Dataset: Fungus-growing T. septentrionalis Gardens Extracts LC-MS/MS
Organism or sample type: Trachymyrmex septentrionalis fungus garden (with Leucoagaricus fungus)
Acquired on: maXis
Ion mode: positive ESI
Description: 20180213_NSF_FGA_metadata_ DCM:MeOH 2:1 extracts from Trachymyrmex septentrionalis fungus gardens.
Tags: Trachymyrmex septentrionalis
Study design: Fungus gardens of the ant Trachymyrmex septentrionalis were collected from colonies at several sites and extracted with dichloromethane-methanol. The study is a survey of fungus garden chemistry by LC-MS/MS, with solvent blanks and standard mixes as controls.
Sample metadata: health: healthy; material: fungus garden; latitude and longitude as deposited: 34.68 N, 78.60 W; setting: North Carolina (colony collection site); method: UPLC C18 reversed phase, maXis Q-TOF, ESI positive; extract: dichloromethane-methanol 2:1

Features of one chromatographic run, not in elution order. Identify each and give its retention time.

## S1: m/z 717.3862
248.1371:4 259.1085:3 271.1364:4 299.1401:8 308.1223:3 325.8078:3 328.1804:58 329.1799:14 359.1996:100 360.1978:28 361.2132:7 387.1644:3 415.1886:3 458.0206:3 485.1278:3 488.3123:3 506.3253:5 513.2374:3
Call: Fragment formulas: 361.2132 C20H29N2O4+, 360.1978 C24H26NO2+, 328.1804 C22H22N3+, 299.1401 C17H19N2O3+. Composition C40H53N4O8+; not identified further. (p = 0.96). RT 217 s.

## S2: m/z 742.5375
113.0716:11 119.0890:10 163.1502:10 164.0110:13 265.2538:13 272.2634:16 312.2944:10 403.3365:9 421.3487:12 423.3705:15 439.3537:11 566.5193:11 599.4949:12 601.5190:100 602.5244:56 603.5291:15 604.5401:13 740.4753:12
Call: Composition C41H77NO8P+; not identified further. Class: Glycerophospholipids. (p = 0.99). RT 487 s.

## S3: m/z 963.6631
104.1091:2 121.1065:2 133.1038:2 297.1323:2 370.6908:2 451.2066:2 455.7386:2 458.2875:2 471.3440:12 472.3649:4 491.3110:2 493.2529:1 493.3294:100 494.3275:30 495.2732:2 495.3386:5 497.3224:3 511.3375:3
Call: Composition C60H92NaO8+; not identified further. Class: Prenol lipids. (p = 0.98). RT 371 s.

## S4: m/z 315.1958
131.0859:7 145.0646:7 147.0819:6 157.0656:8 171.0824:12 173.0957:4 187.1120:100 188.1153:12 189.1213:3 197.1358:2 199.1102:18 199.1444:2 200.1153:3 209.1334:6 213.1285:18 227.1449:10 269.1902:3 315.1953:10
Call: [M+H]+, C20H26O3, CC(C)c1ccc2c(c1)C(=O)CC1C(C)(C(=O)O)CCCC21C, 1,4a-dimethyl-9-oxo-7-propan-2-yl-3,4,10,10a-tetrahydro-2H-phenanthrene-1-carboxylic acid [level 2] Stereochemistry is not determined. Compound class: Prenol lipids. RT 352 s.

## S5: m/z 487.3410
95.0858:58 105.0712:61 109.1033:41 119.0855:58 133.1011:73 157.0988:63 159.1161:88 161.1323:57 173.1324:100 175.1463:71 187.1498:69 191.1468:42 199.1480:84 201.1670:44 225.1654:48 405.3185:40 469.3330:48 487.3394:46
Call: Composition C30H47O5+; not identified further. (p = 0.99). RT 290 s.

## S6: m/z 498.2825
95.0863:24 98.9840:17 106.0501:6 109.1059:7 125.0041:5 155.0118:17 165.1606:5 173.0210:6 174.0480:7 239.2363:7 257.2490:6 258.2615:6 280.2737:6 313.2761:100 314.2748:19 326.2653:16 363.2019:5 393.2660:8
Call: Assigned ions: 313.2761 C19H37O3+, 257.2490 C16H33O2+, 239.2363 C16H31O+, 106.0501 C3H8NO3+, 98.9840 H4O4P+, 95.0863 C7H11+. Composition C22H45NO9P+; not identified further. Class: Glycerophospholipids. (p = 0.97). RT 354 s.

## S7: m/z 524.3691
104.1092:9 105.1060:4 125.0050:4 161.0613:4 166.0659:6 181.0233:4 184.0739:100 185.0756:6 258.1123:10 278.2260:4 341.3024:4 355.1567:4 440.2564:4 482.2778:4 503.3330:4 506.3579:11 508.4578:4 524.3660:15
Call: Composition C26H55NO7P+; not identified further. Class: Glycerophospholipids. (p = 1.00). RT 395 s.

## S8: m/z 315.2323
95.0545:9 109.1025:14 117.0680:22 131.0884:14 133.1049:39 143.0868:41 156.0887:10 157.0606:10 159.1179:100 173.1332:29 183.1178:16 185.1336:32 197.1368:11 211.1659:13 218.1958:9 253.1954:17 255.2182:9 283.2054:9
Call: Peaks explained: 159.1179 C12H15+, 143.0868 C11H11+. Composition C21H31O2+; not identified further. (p = 0.92). RT 459 s.
Candidates for C21H30O2 [M+H]+, with the chance of each: 0.19 Methyl dehydroabietate, COC(=O)C1(C)CCCC2(C)c3ccc(C(C)C)cc3CCC12; 0.03 5beta-pregn-11-ene-3,20-dione, CC(=O)C1CCC2C3CCC4CC(=O)CCC4(C)C3C=CC12C; 0.78 none of these

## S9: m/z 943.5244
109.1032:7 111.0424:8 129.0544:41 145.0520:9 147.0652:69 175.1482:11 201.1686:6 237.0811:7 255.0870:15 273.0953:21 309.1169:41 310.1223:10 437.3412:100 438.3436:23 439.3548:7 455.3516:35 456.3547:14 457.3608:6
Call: Likely formula C48H78O18 ([M+H]+, ion C48H79O18+). Class: Prenol lipids. (p = 0.96). RT 285 s.
Candidates for C48H78O18 [M+H]+, with the chance of each: 0.07 CC1OC(OC2C(CO)OC(OCC3OC(OC4CCC5(C)C(CCC6(C)C5C=CC57OCC8(CCC(C)(C)CC85)C(O)CC67C)C4(C)CO)C(O)C(O)C3O)C(O)C2O)C(O)C(O)C1O; 0.05 Buddlejasaponin IV, CC1OC(OC2CCC3(C)C(CCC4(C)C3C=CC35OCC6(CCC(C)(C)CC63)C(O)CC45C)C2(C)CO)C(OC2OC(CO)C(O)C(O)C2O)C(OC2OC(CO)C(O)C(O)C2O)C1O; 0.88 none of these

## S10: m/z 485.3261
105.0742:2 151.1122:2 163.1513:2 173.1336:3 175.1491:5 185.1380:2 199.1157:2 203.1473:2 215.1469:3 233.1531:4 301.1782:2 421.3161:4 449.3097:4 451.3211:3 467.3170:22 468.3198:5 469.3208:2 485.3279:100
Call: Composition C30H45O5+; not identified further. (p = 0.98). RT 330 s.

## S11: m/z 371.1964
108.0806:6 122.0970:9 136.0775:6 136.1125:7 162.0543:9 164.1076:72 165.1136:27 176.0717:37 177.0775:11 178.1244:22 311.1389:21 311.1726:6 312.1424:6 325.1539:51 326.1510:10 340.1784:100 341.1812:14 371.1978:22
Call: Likely formula C21H26N2O4 ([M+H]+, ion C21H27N2O4+). Class: Gelsemium alkaloids. (p = 0.99). RT 222 s.
Candidates for C21H26N2O4 [M+H]+, with the chance of each: 0.40 Humantenirine, CC=C1CNC2CC3(C(=O)N(OC)c4cc(OC)ccc43)C3CC1C2CO3; 0.04 CC=C1CN2C(=O)C3(c4ccc(OC)cc4NOC)CC2C2COC3CC12; 0.56 none of these

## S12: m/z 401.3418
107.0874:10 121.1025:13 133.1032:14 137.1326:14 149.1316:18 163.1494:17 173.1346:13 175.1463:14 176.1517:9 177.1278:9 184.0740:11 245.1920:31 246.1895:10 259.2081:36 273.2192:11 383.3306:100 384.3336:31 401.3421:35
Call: Composition C27H45O2+; not identified further. (p = 0.98). RT 449 s.
Candidates for C27H44O2 [M+H]+, with the chance of each: 0.46 alfacalcidol, C=C1C(=CC=C2CCCC3(C)C2CCC3C(C)CCCC(C)C)CC(O)CC1O; 0.06 25-epoxycholesterol, CC(CCC1OC1(C)C)C1CCC2C3CC=C4CC(O)CCC4(C)C3CCC12C; 0.05 3beta-hydroxy-5-cholesten-26-al, CC(C=O)CCCC(C)C1CCC2C3CC=C4CC(O)CCC4(C)C3CCC12C; 0.05 C=C1C(=CC=C2CCCC3(C)C2CCC3C(C)CCCC(C)(C)O)CCCC1O; 0.38 none of these

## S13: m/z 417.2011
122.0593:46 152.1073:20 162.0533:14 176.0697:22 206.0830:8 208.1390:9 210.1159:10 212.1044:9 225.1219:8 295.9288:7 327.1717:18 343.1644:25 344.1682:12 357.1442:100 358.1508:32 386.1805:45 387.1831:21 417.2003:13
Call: Likely formula C22H28N2O6 ([M+H]+, ion C22H29N2O6+). (p = 0.98). RT 222 s.
Candidates for C22H28N2O6 [M+H]+, with the chance of each: 0.13 CCC1NC2CC3(C(=O)N(OC)c4cc(OC)ccc43)C3OCC2C1C3OC(C)=O (in silico); 0.87 none of these

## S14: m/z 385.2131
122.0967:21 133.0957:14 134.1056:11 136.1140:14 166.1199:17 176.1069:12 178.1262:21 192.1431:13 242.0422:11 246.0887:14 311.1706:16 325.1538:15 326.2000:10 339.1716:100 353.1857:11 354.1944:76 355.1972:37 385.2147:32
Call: Fragment formulas: 339.1716 C20H23N2O3+, 325.1538 C19H21N2O3+, 176.1069 C11H14NO+, 122.0967 C8H12N+. Composition C22H29N2O4+; not identified further. Class: Gelsemium alkaloids. (p = 0.96). RT 220 s.

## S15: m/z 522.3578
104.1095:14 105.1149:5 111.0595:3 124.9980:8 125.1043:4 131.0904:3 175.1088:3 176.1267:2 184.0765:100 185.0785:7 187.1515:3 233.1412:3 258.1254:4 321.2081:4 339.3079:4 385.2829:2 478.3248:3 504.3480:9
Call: Peaks explained: 504.3480 C26H51NO6P+, 184.0765 C12H10NO+. Composition C26H53NO7P+; not identified further. Class: Glycerophospholipids. (p = 1.00). RT 372 s.

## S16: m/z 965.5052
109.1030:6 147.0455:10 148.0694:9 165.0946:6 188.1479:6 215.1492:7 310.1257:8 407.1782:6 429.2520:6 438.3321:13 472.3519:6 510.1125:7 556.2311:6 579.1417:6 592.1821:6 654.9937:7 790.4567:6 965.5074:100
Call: Composition C48H78NaO18+; not identified further. Class: Prenol lipids. This ion alone may not settle the call. (p = 0.97). RT 285 s.

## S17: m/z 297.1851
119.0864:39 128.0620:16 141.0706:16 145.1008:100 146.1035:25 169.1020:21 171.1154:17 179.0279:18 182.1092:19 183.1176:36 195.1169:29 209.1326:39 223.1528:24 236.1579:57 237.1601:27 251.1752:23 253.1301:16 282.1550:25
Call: Composition C20H25O2+; not identified further. (p = 0.93). RT 273 s.

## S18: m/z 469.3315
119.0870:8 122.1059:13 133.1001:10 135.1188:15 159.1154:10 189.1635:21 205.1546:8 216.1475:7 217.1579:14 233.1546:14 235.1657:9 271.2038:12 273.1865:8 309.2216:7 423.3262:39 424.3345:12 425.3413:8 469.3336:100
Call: Composition C30H45O4+; not identified further. (p = 1.00). RT 391 s.
